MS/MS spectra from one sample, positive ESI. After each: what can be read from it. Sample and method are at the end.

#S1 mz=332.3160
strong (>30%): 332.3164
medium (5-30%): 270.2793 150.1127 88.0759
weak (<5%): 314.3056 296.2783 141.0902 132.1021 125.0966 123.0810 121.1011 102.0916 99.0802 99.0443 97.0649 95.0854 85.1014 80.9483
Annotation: The ion is C19H42NO3+. Class: Organonitrogen compounds. Estimated probability 0.98. tR 8.3 min.
Peak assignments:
85.1014 C6H13+
88.0759 C4H10NO+
95.0854 C7H11+
97.0649 C6H9O+
102.0916 C5H12NO+
123.0810 C8H11O+
125.0966 C8H13O+
132.1021 C6H14NO2+
141.0902 C8H13O2+
150.1127 C6H16NO3+
270.2793 C17H36NO+ loss of C2H6O2
314.3056 C19H40NO2+ loss of H2O
332.3164 C19H42NO3+ precursor

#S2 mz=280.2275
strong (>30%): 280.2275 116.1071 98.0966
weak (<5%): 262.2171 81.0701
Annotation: Likely formula C17H29NO2 ([M+H]+, ion C17H30NO2+). Class: Benzene and substituted derivatives. Estimated probability 0.99. tR 7.0 min.
Peak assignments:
98.0966 C6H12N+
116.1071 C6H14NO+
262.2171 C17H28NO+ loss of H2O
280.2275 C17H30NO2+ precursor

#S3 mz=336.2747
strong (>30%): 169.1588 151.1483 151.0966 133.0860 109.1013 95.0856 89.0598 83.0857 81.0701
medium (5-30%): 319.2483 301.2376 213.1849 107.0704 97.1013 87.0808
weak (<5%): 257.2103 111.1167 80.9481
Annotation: Likely formula C17H34O5 ([M+NH4]+, ion C17H38NO5+). Estimated probability 0.99. tR 8.1 min.
Peak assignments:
81.0701 C6H9+
83.0857 C6H11+
87.0808 C5H11O+
95.0856 C7H11+
97.1013 C7H13+
107.0704 C4H11O3+
109.1013 C8H13+
151.0966 C6H15O4+
151.1483 C11H19+
169.1588 C11H21O+
301.2376 C17H33O4+ loss of H2O + NH3
319.2483 C17H35O5+ loss of NH3

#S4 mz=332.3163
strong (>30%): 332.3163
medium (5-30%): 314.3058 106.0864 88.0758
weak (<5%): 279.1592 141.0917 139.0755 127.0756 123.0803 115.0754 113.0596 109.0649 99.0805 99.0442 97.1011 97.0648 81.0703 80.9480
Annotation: Likely formula C19H41NO3 ([M+H]+, ion C19H42NO3+). Estimated probability 0.72. tR 6.8 min.
Peak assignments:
81.0703 C6H9+
88.0758 C4H10NO+
97.0648 C6H9O+
97.1011 C7H13+
99.0442 C5H7O2+
99.0805 C6H11O+
106.0864 C4H12NO2+
109.0649 C7H9O+
113.0596 C6H9O2+
115.0754 C6H11O2+
123.0803 C8H11O+
127.0756 C7H11O2+
141.0917 C8H13O2+
314.3058 C19H40NO2+ loss of H2O
332.3163 C19H42NO3+ precursor

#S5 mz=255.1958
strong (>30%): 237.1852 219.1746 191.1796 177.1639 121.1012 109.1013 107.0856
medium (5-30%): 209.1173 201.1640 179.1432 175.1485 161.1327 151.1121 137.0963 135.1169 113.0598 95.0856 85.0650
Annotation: The ion is C15H27O3+. Estimated probability 1.00. tR 9.2 min.
Peak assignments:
85.0650 C5H9O+
95.0856 C7H11+
107.0856 C8H11+
109.1013 C8H13+
113.0598 C6H9O2+
121.1012 C9H13+
135.1169 C10H15+
137.0963 C9H13O+
151.1121 C10H15O+
161.1327 C12H17+ loss of C3H10O3
175.1485 C13H19+ loss of C2H8O3
177.1639 C13H21+ loss of C2H6O3
179.1432 C12H19O+ loss of C3H8O2
191.1796 C14H23+ loss of CH2O2 + H2O
201.1640 C15H21+ loss of 3 H2O
219.1746 C15H23O+ loss of 2 H2O
237.1852 C15H25O2+ loss of H2O

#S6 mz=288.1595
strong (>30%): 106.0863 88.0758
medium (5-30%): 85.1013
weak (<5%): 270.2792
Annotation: The ion is C17H22NO3+. Estimated probability 0.94. tR 8.5 min.
Peak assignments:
85.1013 C6H13+
88.0758 C4H10NO+
106.0863 C4H12NO2+

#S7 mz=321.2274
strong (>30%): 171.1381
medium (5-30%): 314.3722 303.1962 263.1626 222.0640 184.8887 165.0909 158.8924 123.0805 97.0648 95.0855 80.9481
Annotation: Likely formula C16H32O6 ([M+H]+, ion C16H33O6+). Class: Fatty Acyls. Estimated probability 0.97. tR 8.6 min.
Peak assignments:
95.0855 C7H11+
97.0648 C6H9O+
123.0805 C8H11O+
165.0909 C10H13O2+
171.1381 C10H19O2+
Structure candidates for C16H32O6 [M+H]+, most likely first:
24% 2-[2-[2-(2-hydroxyethoxy)ethoxy]ethoxy]ethyl octanoate, CCCCCCCC(=O)OCCOCCOCCOCCO
76% none of these

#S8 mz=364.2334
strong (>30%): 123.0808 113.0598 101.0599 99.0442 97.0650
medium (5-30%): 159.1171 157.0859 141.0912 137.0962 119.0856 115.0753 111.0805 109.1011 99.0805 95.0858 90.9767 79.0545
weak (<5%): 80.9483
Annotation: Likely formula C17H30O7 ([M+NH4]+, ion C17H34NO7+). Estimated probability 0.98. tR 6.7 min.
Peak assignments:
79.0545 C6H7+
95.0858 C7H11+
97.0650 C6H9O+
99.0442 C5H7O2+
99.0805 C6H11O+
101.0599 C5H9O2+
109.1011 C8H13+
111.0805 C7H11O+
113.0598 C6H9O2+
115.0753 C6H11O2+
119.0856 C9H11+
123.0808 C8H11O+
137.0962 C9H13O+
141.0912 C8H13O2+
157.0859 C8H13O3+
159.1171 C12H15+

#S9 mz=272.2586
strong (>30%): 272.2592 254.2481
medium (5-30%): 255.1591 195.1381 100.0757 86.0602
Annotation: Likely formula C16H33NO2 ([M+H]+, ion C16H34NO2+). Estimated probability 0.79. tR 8.4 min.
Peak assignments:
86.0602 C4H8NO+
100.0757 C5H10NO+
254.2481 C16H32NO+ loss of H2O
272.2592 C16H34NO2+ precursor
Structure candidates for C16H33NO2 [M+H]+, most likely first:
11% CCCCCCCCCCCCN1CCOC(O)C1 (in silico)
89% none of these

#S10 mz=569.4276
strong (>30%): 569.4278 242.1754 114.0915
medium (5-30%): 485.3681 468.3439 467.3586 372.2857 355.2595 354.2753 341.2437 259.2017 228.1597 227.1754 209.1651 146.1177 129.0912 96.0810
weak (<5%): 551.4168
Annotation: Likely formula C30H56N4O6 ([M+H]+, ion C30H57N4O6+). Class: Fatty Acyls. Estimated probability 0.99. tR 6.8 min.
Peak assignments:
96.0810 C6H10N+
114.0915 C6H12NO+
129.0912 C7H13O2+
146.1177 C7H16NO2+
209.1651 C12H21N2O+
227.1754 C12H23N2O2+
228.1597 C12H22NO3+
242.1754 C13H24NO3+
259.2017 C13H27N2O3+
341.2437 C18H33N2O4+
354.2753 C19H36N3O3+
355.2595 C19H35N2O4+
372.2857 C19H38N3O4+
467.3586 C25H47N4O4+
468.3439 C25H46N3O5+
551.4168 C30H55N4O5+ loss of H2O
569.4278 C30H57N4O6+ precursor
Structure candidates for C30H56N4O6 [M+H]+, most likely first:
14% CCCCC(=O)NCCCCCC(=O)NCCCCCC(=O)NCCCCCC(=O)NCCCCCC(=O)OC (in silico)
86% none of these

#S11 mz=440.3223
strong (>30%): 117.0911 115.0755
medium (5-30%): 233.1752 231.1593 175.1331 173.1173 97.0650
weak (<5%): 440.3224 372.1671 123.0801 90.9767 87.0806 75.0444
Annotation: Likely formula C21H42O8 ([M+NH4]+, ion C21H46NO8+). Class: Organooxygen compounds. Estimated probability 0.98. tR 7.2 min.
Peak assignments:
97.0650 C6H9O+
115.0755 C6H11O2+
117.0911 C6H13O2+
173.1173 C9H17O3+
175.1331 C9H19O3+
231.1593 C12H23O4+
233.1752 C12H25O4+
440.3224 C21H46NO8+ precursor
Structure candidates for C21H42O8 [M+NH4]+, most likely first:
13% CC(O)COC(C)COC(C)COC(C)COC(C)COC(C)COCC1CO1 (in silico)
87% none of these

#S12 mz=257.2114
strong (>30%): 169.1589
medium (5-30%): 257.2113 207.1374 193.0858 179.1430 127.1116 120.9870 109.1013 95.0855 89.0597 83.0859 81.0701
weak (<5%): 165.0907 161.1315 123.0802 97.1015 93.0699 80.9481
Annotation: The ion is C15H29O3+. Estimated probability 0.96. tR 9.1 min.
Peak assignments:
81.0701 C6H9+
83.0859 C6H11+
93.0699 C7H9+
95.0855 C7H11+
97.1015 C7H13+
109.1013 C8H13+
123.0802 C8H11O+
127.1116 C8H15O+
169.1589 C11H21O+ loss of C4H8O2
179.1430 C12H19O+ loss of C3H10O2
257.2113 C15H29O3+ precursor

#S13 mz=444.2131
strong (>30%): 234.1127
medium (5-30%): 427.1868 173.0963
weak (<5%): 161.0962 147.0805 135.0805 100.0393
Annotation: The ion is C23H30N3O6+. Class: Benzene and substituted derivatives. Estimated probability 1.00. tR 7.9 min.
Peak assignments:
135.0805 C9H11O+
161.0962 C11H13O+
173.0963 C12H13O+
234.1127 C13H16NO3+
427.1868 C23H27N2O6+ loss of NH3

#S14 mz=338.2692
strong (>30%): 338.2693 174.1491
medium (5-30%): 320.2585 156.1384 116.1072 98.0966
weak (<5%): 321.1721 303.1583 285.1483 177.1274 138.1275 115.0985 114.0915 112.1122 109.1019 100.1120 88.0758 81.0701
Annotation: Likely formula C20H35NO3 ([M+H]+, ion C20H36NO3+). Estimated probability 0.98. tR 7.5 min.
Peak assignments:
88.0758 C4H10NO+
98.0966 C6H12N+
112.1122 C7H14N+
114.0915 C6H12NO+
116.1072 C6H14NO+
138.1275 C9H16N+
156.1384 C9H18NO+
174.1491 C9H20NO2+
320.2585 C20H34NO2+ loss of H2O
338.2693 C20H36NO3+ precursor

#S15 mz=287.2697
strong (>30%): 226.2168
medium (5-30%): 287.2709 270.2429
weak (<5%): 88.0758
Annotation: Likely formula C16H34N2O2 ([M+H]+, ion C16H35N2O2+). Estimated probability 0.98. tR 7.7 min.
Peak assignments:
226.2168 C14H28NO+ loss of C2H7NO
270.2429 C16H32NO2+ loss of NH3
287.2709 C16H35N2O2+ precursor
Structure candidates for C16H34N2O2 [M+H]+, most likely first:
47% N-[2-(2-hydroxyethylamino)ethyl]dodecanamide, CCCCCCCCCCCC(=O)NCCNCCO
5% N-(2-aminoethyl)-N-(2-hydroxyethyl)dodecanamide, CCCCCCCCCCCC(=O)N(CCN)CCO
48% none of these

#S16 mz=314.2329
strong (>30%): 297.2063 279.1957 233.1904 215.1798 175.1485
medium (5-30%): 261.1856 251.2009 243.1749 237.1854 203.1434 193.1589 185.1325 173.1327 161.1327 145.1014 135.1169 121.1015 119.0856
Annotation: Likely formula C17H28O4 ([M+NH4]+, ion C17H32NO4+). Estimated probability 0.95. tR 8.6 min.
Peak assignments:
119.0856 C9H11+
121.1015 C9H13+
135.1169 C10H15+
145.1014 C11H13+
161.1327 C12H17+
185.1325 C14H17+
193.1589 C13H21O+
203.1434 C14H19O+
215.1798 C16H23+ loss of CH9NO4
233.1904 C16H25O+ loss of CH7NO3
237.1854 C15H25O2+ loss of C2H7NO2
243.1749 C17H23O+ loss of H9NO3
251.2009 C16H27O2+ loss of CH5NO2
261.1856 C17H25O2+ loss of 2 H2O + NH3
279.1957 C17H27O3+ loss of H2O + NH3
297.2063 C17H29O4+ loss of NH3

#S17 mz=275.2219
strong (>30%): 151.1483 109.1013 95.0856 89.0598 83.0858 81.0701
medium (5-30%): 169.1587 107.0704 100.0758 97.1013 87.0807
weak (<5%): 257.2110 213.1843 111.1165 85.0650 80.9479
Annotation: The ion is C15H31O4+. Estimated probability 1.00. tR 8.0 min.
Peak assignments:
81.0701 C6H9+
83.0858 C6H11+
87.0807 C5H11O+
95.0856 C7H11+
97.1013 C7H13+
107.0704 C4H11O3+
109.1013 C8H13+
151.1483 C11H19+
169.1587 C11H21O+
257.2110 C15H29O3+ loss of H2O

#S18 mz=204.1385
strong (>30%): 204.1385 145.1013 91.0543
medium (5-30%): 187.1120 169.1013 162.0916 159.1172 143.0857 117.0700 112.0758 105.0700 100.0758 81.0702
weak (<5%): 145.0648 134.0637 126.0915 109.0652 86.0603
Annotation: Likely formula C13H17NO ([M+H]+, ion C13H18NO+). Estimated probability 0.74. tR 6.9 min.
Peak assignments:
81.0702 C6H9+
91.0543 C7H7+
100.0758 C5H10NO+
105.0700 C8H9+ loss of C5H9NO
109.0652 C7H9O+ loss of C6H9N
112.0758 C6H10NO+ loss of C7H8
117.0700 C9H9+ loss of C4H9NO
126.0915 C7H12NO+ loss of C6H6
143.0857 C11H11+ loss of C2H7NO
145.0648 C10H9O+ loss of C3H9N
145.1013 C11H13+ loss of C2H5NO
159.1172 C12H15+ loss of CH3NO
162.0916 C10H12NO+ loss of C3H6
169.1013 C13H13+ loss of H2O + NH3
187.1120 C13H15O+ loss of NH3
204.1385 C13H18NO+ precursor

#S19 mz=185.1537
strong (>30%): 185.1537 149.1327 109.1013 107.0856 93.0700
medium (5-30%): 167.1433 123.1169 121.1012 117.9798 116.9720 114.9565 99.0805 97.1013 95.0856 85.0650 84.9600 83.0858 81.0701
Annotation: Likely formula C11H20O2 ([M+H]+, ion C11H21O2+). Estimated probability 0.90. tR 7.5 min.
Peak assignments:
81.0701 C6H9+
83.0858 C6H11+
85.0650 C5H9O+
93.0700 C7H9+ loss of C4H12O2
95.0856 C7H11+ loss of C4H10O2
97.1013 C7H13+ loss of C4H8O2
99.0805 C6H11O+ loss of C5H10O
107.0856 C8H11+ loss of C3H10O2
109.1013 C8H13+ loss of C3H8O2
121.1012 C9H13+ loss of C2H8O2
123.1169 C9H15+ loss of C2H6O2
149.1327 C11H17+ loss of 2 H2O
167.1433 C11H19O+ loss of H2O
185.1537 C11H21O2+ precursor

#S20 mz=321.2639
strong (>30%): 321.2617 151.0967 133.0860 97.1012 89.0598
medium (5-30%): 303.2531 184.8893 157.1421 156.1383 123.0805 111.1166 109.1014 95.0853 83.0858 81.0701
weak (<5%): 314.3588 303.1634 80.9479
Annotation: Unknown. tR 7.8 min.

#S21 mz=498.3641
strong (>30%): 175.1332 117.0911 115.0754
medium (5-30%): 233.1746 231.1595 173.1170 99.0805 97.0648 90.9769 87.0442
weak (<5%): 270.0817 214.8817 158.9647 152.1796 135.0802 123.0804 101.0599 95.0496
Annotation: Likely formula C24H48O9 ([M+NH4]+, ion C24H52NO9+). Estimated probability 0.91. tR 7.9 min.
Peak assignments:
87.0442 C4H7O2+
97.0648 C6H9O+
99.0805 C6H11O+
101.0599 C5H9O2+
115.0754 C6H11O2+
117.0911 C6H13O2+
123.0804 C8H11O+
173.1170 C9H17O3+
175.1332 C9H19O3+
231.1595 C12H23O4+
233.1746 C12H25O4+

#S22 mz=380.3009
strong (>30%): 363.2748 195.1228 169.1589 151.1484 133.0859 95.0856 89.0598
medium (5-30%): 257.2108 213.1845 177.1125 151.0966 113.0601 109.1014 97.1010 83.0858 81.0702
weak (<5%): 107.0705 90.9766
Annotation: Likely formula C19H38O6 ([M+NH4]+, ion C19H42NO6+). Estimated probability 0.97. tR 8.2 min.
Peak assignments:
81.0702 C6H9+
83.0858 C6H11+
89.0598 C4H9O2+
95.0856 C7H11+
97.1010 C7H13+
107.0705 C4H11O3+
109.1014 C8H13+
113.0601 C6H9O2+
133.0859 C6H13O3+
151.0966 C6H15O4+
151.1484 C11H19+
169.1589 C11H21O+
177.1125 C8H17O4+
195.1228 C8H19O5+
363.2748 C19H39O6+ loss of NH3

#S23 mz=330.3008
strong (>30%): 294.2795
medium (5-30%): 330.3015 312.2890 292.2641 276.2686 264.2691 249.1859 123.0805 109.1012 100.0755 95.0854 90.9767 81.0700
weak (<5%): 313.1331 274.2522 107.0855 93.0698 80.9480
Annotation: Likely formula C19H39NO3 ([M+H]+, ion C19H40NO3+). Estimated probability 0.87. tR 9.0 min.
Peak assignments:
81.0700 C6H9+
93.0698 C7H9+
95.0854 C7H11+
100.0755 C5H10NO+
107.0855 C8H11+
109.1012 C8H13+
123.0805 C8H11O+
264.2691 C18H34N+ loss of CH6O3
276.2686 C19H34N+ loss of 3 H2O
294.2795 C19H36NO+ loss of 2 H2O
312.2890 C19H38NO2+ loss of H2O
330.3015 C19H40NO3+ precursor
Structure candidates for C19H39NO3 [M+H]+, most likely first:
5% Penaresidin A, CCC(C)C(O)CCCCCCCCCCC1NC(CO)C1O
3% CCC(C)CC(O)CCCCCCCCCC1NC(CO)C1O
92% none of these

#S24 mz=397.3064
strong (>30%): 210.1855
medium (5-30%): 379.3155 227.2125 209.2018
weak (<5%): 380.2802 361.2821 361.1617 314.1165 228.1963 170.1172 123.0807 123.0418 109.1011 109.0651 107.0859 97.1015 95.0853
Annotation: The ion is C22H41N2O4+. Estimated probability 0.97. tR 8.4 min.
Peak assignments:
209.2018 C13H25N2+
210.1855 C13H24NO+
227.2125 C13H27N2O+

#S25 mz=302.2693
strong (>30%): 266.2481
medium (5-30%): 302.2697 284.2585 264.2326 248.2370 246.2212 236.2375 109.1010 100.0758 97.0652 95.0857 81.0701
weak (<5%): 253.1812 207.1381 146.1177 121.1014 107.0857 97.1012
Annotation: Likely formula C17H35NO3 ([M+H]+, ion C17H36NO3+). Estimated probability 0.91. tR 7.9 min.
Peak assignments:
81.0701 C6H9+
95.0857 C7H11+
97.0652 C6H9O+
97.1012 C7H13+
100.0758 C5H10NO+
107.0857 C8H11+
109.1010 C8H13+
121.1014 C9H13+
146.1177 C7H16NO2+
236.2375 C16H30N+ loss of CH6O3
248.2370 C17H30N+ loss of 3 H2O
266.2481 C17H32NO+ loss of 2 H2O
284.2585 C17H34NO2+ loss of H2O
302.2697 C17H36NO3+ precursor

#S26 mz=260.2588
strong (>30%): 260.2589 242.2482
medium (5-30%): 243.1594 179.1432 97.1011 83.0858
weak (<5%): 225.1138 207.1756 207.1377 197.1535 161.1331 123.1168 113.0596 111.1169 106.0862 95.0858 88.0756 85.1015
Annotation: The ion is C15H34NO2+. Estimated probability 1.00. tR 7.2 min.
Peak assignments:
83.0858 C6H11+
85.1015 C6H13+
97.1011 C7H13+
111.1169 C8H15+
123.1168 C9H15+
242.2482 C15H32NO+ loss of H2O
260.2589 C15H34NO2+ precursor

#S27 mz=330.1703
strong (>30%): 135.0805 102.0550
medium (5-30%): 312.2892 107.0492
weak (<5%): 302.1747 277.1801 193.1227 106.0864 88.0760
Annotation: Likely formula C19H23NO4 ([M+H]+, ion C19H24NO4+). Class: Benzene and substituted derivatives. Estimated probability 0.96. tR 7.1 min.
Peak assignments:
102.0550 C4H8NO2+
107.0492 C7H7O+
135.0805 C9H11O+
Structure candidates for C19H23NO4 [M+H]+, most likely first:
20% CC(C)(c1ccc(O)cc1)c1ccc(OCC(O)CNC=O)cc1 (in silico)
80% none of these

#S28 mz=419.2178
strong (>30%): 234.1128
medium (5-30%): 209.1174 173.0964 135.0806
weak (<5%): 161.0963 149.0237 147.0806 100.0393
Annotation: Likely formula C22H27NO6 ([M+NH4]+, ion C22H31N2O6+). Class: Benzene and substituted derivatives. Estimated probability 0.99. tR 7.2 min.
Peak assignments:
135.0806 C9H11O+
161.0963 C11H13O+
173.0964 C12H13O+
209.1174 C12H17O3+
234.1128 C13H16NO3+
Structure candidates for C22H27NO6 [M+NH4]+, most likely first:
19% CC(C)(c1ccc(OCC(O)CO)cc1)c1ccc(OCC2CNC(=O)O2)cc1 (in silico)
81% none of these

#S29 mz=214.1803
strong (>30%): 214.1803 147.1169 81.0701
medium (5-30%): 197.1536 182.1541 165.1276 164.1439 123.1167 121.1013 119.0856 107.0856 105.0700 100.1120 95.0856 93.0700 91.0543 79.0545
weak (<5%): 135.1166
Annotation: The ion is C12H24NO2+. Estimated probability 1.00. tR 7.5 min.
Peak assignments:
79.0545 C6H7+
81.0701 C6H9+
91.0543 C7H7+
93.0700 C7H9+
95.0856 C7H11+
100.1120 C6H14N+
105.0700 C8H9+
107.0856 C8H11+
119.0856 C9H11+ loss of C3H13NO2
121.1013 C9H13+ loss of C3H11NO2
123.1167 C9H15+ loss of C3H9NO2
135.1166 C10H15+ loss of C2H9NO2
147.1169 C11H15+ loss of CH9NO2
164.1439 C11H18N+ loss of CH6O2
165.1276 C11H17O+ loss of CH7NO
182.1541 C11H20NO+ loss of CH4O
197.1536 C12H21O2+ loss of NH3
214.1803 C12H24NO2+ precursor

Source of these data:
Source given for the study: Ocean Environmental Samples
MS platform: Q Exactive
Study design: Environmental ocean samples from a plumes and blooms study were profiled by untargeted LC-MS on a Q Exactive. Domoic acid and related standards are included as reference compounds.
Method: Q Exactive LC-MS
Data set: 220420 PlumesBlooms EnvMetabOrbi
